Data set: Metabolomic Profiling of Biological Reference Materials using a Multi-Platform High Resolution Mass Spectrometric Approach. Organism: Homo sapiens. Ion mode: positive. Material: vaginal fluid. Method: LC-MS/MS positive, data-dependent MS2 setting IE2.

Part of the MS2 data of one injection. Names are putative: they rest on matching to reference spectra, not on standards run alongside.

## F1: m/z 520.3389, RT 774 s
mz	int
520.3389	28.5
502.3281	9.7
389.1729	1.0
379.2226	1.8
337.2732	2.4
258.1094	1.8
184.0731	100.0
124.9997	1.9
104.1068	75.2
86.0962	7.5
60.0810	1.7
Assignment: Level 3: LPC 18:2 | C26H50NO7P | [M+H]+. The chain is known only by its carbons and double bonds.
Assigned peaks: 86.0962 = C5H12N+; 104.1068 = C5H14NO+; 184.0731 = C5H15NO4P+; 502.3281 = C26H49NO6P+ (H2O lost); 520.3389 = precursor

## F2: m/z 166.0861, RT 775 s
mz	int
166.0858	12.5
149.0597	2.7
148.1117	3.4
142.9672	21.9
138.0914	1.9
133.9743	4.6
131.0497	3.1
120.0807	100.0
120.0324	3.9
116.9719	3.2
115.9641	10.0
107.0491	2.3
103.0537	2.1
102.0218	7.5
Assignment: Likely formula C9H11NO2 ([M+H]+, ion C9H12NO2+). Class: Carboxylic acids and derivatives.
Chance of each structure for C9H11NO2 [M+H]+: Phenylalanine, NC(Cc1ccccc1)C(=O)O 46%; something else 54%
Assigned peaks: 120.0807 = C8H10N+ (CH2O2 lost); 166.0858 = precursor

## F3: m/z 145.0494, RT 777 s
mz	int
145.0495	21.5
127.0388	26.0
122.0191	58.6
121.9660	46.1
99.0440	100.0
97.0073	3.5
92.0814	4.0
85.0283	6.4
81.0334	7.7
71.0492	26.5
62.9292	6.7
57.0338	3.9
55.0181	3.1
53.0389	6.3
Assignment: The ion is C6H9O4+.
Assigned peaks: 53.0389 = C4H5+ (C2H4O4 lost); 71.0492 = C4H7O+ (C2H2O3 lost); 81.0334 = C5H5O+ (CH2O2 + H2O lost); 85.0283 = C4H5O2+ (C2H4O2 lost); 99.0440 = C5H7O2+ (CH2O2 lost); 127.0388 = C6H7O3+ (H2O lost); 145.0495 = precursor

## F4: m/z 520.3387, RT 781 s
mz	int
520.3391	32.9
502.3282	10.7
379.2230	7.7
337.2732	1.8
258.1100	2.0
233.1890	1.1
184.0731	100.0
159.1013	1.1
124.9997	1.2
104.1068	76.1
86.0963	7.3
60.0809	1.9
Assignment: Fragments are those of a lysophosphatidylcholine. Mass fits LPC 18:2, C26H50NO7P, as [M+H]+.
Assigned peaks: 86.0963 = C5H12N+; 104.1068 = C5H14NO+; 184.0731 = C5H15NO4P+; 379.2230 = C18H36O6P+ (C8H15NO lost); 502.3282 = C26H49NO6P+ (H2O lost); 520.3391 = precursor

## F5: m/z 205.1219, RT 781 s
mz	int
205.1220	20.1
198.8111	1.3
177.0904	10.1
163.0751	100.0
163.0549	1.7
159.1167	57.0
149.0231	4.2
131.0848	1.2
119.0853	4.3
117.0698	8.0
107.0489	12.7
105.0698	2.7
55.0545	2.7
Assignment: The ion is C13H17O2+.
Assigned peaks: 107.0489 = C7H7O+ (C6H10O lost); 117.0698 = C9H9+ (C4H8O2 lost); 119.0853 = C9H11+ (C4H6O2 lost); 159.1167 = C12H15+ (CH2O2 lost); 163.0751 = C10H11O2+ (C3H6 lost); 177.0904 = C11H13O2+ (C2H4 lost); 205.1220 = precursor

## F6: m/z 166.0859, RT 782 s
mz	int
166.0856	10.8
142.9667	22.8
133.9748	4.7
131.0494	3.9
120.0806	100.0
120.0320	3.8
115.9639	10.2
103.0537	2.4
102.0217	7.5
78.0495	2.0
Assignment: Likely formula C9H11NO2 ([M+H]+, ion C9H12NO2+). Class: Carboxylic acids and derivatives.
Chance of each structure for C9H11NO2 [M+H]+: Phenylalanine, NC(Cc1ccccc1)C(=O)O 47%; something else 53%
Assigned peaks: 120.0806 = C8H10N+ (CH2O2 lost); 166.0856 = precursor

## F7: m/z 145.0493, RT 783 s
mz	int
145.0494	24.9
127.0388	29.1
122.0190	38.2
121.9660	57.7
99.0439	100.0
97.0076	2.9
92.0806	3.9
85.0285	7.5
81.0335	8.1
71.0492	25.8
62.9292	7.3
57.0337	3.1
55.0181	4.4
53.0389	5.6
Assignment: The ion is C6H9O4+.
Assigned peaks: 53.0389 = C4H5+ (C2H4O4 lost); 55.0181 = C3H3O+ (C3H6O3 lost); 71.0492 = C4H7O+ (C2H2O3 lost); 81.0335 = C5H5O+ (CH2O2 + H2O lost); 85.0285 = C4H5O2+ (C2H4O2 lost); 99.0439 = C5H7O2+ (CH2O2 lost); 127.0388 = C6H7O3+ (H2O lost); 145.0494 = precursor

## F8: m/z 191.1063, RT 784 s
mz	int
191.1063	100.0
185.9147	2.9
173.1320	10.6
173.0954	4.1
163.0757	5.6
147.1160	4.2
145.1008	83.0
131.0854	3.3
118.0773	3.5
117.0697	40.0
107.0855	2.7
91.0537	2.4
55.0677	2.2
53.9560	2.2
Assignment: The ion is C12H15O2+.
Assigned peaks: 117.0697 = C9H9+ (C3H6O2 lost); 131.0854 = C10H11+ (C2H4O2 lost); 145.1008 = C11H13+ (CH2O2 lost); 147.1160 = C11H15+ (CO2 lost); 163.0757 = C10H11O2+ (C2H4 lost); 173.0954 = C12H13O+ (H2O lost); 191.1063 = precursor

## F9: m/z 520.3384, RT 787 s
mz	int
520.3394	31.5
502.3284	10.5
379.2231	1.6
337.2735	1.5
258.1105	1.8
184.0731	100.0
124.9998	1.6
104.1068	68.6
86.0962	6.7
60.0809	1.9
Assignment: lysophosphatidylcholine; LPC 18:2; C26H50NO7P; [M+H]+.
Assigned peaks: 86.0962 = C5H12N+; 104.1068 = C5H14NO+; 184.0731 = C5H15NO4P+; 502.3284 = C26H49NO6P+ (H2O lost); 520.3394 = precursor

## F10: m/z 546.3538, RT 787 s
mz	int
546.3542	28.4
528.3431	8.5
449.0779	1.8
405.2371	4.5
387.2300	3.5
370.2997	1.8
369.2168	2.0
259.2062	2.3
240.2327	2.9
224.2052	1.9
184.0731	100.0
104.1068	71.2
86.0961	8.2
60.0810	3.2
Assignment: [M+H]+ of LPC 20:3, C28H52NO7P (rule-based lipid annotation).
Assigned peaks: 86.0961 = C5H12N+; 104.1068 = C5H14NO+; 184.0731 = C5H15NO4P+; 528.3431 = C28H51NO6P+ (H2O lost); 546.3542 = precursor

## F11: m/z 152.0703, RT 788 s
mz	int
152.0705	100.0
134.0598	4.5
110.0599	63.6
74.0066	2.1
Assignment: Likely formula C8H9NO2 ([M+H]+, ion C8H10NO2+).
Chance of each structure for C8H9NO2 [M+H]+: Acetaminophen, CC(=O)Nc1ccc(O)cc1 48%; N-[(E)-2-(furan-3-yl)ethenyl]acetamide, CC(=O)NC=Cc1ccoc1 6%; something else 46%
Assigned peaks: 110.0599 = C6H8NO+ (C2H2O lost); 134.0598 = C8H8NO+ (H2O lost); 152.0705 = precursor

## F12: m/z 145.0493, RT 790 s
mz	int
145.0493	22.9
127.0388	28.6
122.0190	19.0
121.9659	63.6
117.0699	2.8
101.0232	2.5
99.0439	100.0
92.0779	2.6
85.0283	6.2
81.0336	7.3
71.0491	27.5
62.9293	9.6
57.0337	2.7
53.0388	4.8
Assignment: The ion is C6H9O4+.
Assigned peaks: 53.0388 = C4H5+ (C2H4O4 lost); 71.0491 = C4H7O+ (C2H2O3 lost); 81.0336 = C5H5O+ (CH2O2 + H2O lost); 85.0283 = C4H5O2+ (C2H4O2 lost); 99.0439 = C5H7O2+ (CH2O2 lost); 127.0388 = C6H7O3+ (H2O lost); 145.0493 = precursor

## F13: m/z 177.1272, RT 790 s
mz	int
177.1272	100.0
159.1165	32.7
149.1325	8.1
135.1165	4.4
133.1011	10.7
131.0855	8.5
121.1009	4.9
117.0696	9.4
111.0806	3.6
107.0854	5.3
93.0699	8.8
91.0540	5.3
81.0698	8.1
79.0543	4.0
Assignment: The ion is C12H17O+.
Assigned peaks: 79.0543 = C6H7+ (C6H10O lost); 81.0698 = C6H9+ (C6H8O lost); 91.0540 = C7H7+ (C5H10O lost); 93.0699 = C7H9+ (C5H8O lost); 107.0854 = C8H11+ (C4H6O lost); 111.0806 = C7H11O+ (C5H6 lost); 117.0696 = C9H9+ (C3H8O lost); 121.1009 = C9H13+ (C3H4O lost); 131.0855 = C10H11+ (C2H6O lost); 133.1011 = C10H13+ (C2H4O lost); 135.1165 = C10H15+ (C2H2O lost); 149.1325 = C11H17+ (CO lost); 159.1165 = C12H15+ (H2O lost); 177.1272 = precursor

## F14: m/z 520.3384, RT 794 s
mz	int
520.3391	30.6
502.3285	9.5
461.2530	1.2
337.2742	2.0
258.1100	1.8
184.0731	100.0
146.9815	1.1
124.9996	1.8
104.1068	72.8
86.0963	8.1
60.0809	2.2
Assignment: Level 3: LPC 18:2 | C26H50NO7P | [M+H]+. The chain is known only by its carbons and double bonds.
Assigned peaks: 86.0963 = C5H12N+; 104.1068 = C5H14NO+; 184.0731 = C5H15NO4P+; 502.3285 = C26H49NO6P+ (H2O lost); 520.3391 = precursor

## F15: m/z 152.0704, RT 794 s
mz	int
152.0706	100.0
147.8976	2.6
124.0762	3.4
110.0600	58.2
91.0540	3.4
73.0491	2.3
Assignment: Likely formula C8H9NO2 ([M+H]+, ion C8H10NO2+).
Chance of each structure for C8H9NO2 [M+H]+: Acetaminophen, CC(=O)Nc1ccc(O)cc1 30%; something else 70%
Assigned peaks: 91.0540 = C7H7+ (CH3NO2 lost); 110.0600 = C6H8NO+ (C2H2O lost); 124.0762 = C7H10NO+ (CO lost); 152.0706 = precursor

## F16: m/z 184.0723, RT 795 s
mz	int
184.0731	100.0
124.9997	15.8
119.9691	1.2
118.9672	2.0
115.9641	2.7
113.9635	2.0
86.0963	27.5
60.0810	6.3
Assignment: C5H15NO4P, seen as [M]+; assigned to Phosphocholine, C[N+](C)(C)CCOP(=O)([O-])O.
Chance of each structure for C5H14NO4P [M]+: Phosphocholine, C[N+](C)(C)CCOP(=O)([O-])O 94%; something else 6%
Assigned peaks: 60.0810 = C3H10N+ protonated trimethylamine; 86.0963 = C5H12N+ (H3PO4 lost); 124.9997 = C2H6O4P+ (C3H9N lost); 184.0731 = precursor

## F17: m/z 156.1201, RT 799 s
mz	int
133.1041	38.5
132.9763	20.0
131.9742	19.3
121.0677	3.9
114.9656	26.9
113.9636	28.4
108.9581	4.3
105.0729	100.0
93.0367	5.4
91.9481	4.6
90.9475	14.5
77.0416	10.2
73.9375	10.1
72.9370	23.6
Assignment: No annotation.

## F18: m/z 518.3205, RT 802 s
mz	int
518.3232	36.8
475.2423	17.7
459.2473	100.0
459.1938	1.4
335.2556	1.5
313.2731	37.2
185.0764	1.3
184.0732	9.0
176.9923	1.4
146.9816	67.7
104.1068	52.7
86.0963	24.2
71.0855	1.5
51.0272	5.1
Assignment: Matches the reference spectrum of LPC 16:0: C24H50NO7P, ion [M+Na]+.
Assigned peaks: 86.0963 = C5H12N+; 104.1068 = C5H14NO+; 146.9816 = C2H5NaO4P+; 176.9923 = C3H7NaO5P+; 313.2731 = C19H37O3+; 459.2473 = C21H41NaO7P+ (C3H9N lost); 518.3232 = precursor

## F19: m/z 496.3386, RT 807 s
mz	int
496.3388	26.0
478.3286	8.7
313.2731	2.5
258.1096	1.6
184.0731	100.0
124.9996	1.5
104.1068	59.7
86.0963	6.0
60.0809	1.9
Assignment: Level 3: LPC 16:0 | C24H50NO7P | [M+H]+. The spectrum gives chain length, not branching or attachment site.
Assigned peaks: 86.0963 = C5H12N+; 104.1068 = C5H14NO+; 184.0731 = C5H15NO4P+; 478.3286 = C24H49NO6P+ (H2O lost); 496.3388 = precursor

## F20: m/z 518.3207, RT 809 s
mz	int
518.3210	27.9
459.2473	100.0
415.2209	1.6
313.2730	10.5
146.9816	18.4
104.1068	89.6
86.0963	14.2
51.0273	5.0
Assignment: Lipid LPC 16:0 (C24H50NO7P, [M+Na]+), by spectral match.
Assigned peaks: 86.0963 = C5H12N+; 104.1068 = C5H14NO+; 146.9816 = C2H5NaO4P+; 313.2730 = C19H37O3+; 415.2209 = C19H37NaO6P+ (C5H13NO lost); 459.2473 = C21H41NaO7P+ (C3H9N lost); 518.3210 = precursor

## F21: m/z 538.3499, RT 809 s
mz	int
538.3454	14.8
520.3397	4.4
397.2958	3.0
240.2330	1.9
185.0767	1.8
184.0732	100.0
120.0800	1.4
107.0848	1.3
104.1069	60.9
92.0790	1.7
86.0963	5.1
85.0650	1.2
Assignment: Lipid LPC 18:1;O (C26H52NO8P, [M+H]+); chains and positions are not fixed.
Assigned peaks: 86.0963 = C5H12N+; 104.1069 = C5H14NO+; 184.0732 = C5H15NO4P+; 520.3397 = C26H51NO7P+ (H2O lost); 538.3454 = precursor

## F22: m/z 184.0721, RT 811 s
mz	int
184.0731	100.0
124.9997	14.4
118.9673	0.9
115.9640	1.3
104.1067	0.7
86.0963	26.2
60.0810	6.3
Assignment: The ion is C5H15NO4P+. Possibly formed in the source.
Assigned peaks: 60.0810 = C3H10N+ (C2H5O4P lost); 86.0963 = C5H12N+ (H3PO4 lost); 124.9997 = C2H6O4P+ (C3H9N lost); 184.0731 = precursor

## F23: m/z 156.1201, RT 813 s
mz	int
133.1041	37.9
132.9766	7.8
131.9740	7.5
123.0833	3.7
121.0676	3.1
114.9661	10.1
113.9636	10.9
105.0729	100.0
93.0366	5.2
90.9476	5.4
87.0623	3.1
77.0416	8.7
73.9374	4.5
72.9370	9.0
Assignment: No annotation.

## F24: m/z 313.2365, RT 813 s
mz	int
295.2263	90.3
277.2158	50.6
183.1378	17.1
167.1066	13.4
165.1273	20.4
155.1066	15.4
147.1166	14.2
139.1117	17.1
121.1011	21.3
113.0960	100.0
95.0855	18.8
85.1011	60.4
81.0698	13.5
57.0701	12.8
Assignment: The ion is C18H33O4+.
Chance of each structure for C18H32O4 [M+H]+: 10,12-dioxooctadecanoic acid, CCCCCCC(=O)CC(=O)CCCCCCCCC(=O)O 13%; something else 87%
Assigned peaks: 57.0701 = C4H9+; 81.0698 = C6H9+; 85.1011 = C6H13+; 95.0855 = C7H11+; 113.0960 = C7H13O+; 121.1011 = C9H13+ (C9H20O4 lost); 139.1117 = C9H15O+ (C9H18O3 lost); 147.1166 = C11H15+ (C7H18O4 lost); 155.1066 = C9H15O2+ (C9H18O2 lost); 165.1273 = C11H17O+ (C7H16O3 lost); 167.1066 = C10H15O2+ (C8H18O2 lost); 183.1378 = C11H19O2+ (C7H14O2 lost); 277.2158 = C18H29O2+ (2 H2O lost); 295.2263 = C18H31O3+ (H2O lost)

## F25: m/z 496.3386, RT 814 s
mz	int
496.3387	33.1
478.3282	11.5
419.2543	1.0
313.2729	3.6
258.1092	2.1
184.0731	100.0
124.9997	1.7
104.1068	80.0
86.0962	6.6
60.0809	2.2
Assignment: LPC 16:0, C24H50NO7P, [M+H]+; lysophosphatidylcholine by its class-specific fragments. The spectrum gives chain length, not branching or attachment site.
Assigned peaks: 86.0962 = C5H12N+; 104.1068 = C5H14NO+; 184.0731 = C5H15NO4P+; 478.3282 = C24H49NO6P+ (H2O lost); 496.3387 = precursor

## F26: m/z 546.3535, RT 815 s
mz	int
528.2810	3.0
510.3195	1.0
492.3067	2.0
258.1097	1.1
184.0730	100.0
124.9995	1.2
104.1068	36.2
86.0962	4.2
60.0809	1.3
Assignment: [M+H]+ of LPC 20:3, C28H52NO7P (rule-based lipid annotation). Double-bond position and branching are not determined.
Assigned peaks: 86.0962 = C5H12N+; 104.1068 = C5H14NO+; 184.0730 = C5H15NO4P+

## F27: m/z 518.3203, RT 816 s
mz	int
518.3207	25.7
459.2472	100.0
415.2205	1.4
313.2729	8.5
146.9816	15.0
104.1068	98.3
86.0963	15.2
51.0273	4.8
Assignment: Lipid LPC 16:0 (C24H50NO7P, [M+Na]+), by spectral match. Branching and the place of the chain on the backbone are not determined.
Assigned peaks: 86.0963 = C5H12N+; 104.1068 = C5H14NO+; 146.9816 = C2H5NaO4P+; 313.2729 = C19H37O3+; 459.2472 = C21H41NaO7P+ (C3H9N lost); 518.3207 = precursor

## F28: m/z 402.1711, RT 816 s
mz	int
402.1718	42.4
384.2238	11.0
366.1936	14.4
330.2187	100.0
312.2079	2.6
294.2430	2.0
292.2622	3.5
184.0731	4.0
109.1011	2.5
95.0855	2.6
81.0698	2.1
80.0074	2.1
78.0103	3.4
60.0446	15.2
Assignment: No annotation.

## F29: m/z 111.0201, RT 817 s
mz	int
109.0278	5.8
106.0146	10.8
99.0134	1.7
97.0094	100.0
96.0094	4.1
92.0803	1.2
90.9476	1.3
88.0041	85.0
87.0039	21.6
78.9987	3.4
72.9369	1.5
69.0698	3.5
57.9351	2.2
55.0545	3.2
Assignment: No confident match or formula.

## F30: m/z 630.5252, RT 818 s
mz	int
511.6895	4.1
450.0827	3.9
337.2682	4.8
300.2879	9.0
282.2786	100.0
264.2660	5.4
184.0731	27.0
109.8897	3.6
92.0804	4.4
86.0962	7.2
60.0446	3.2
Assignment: Unknown.
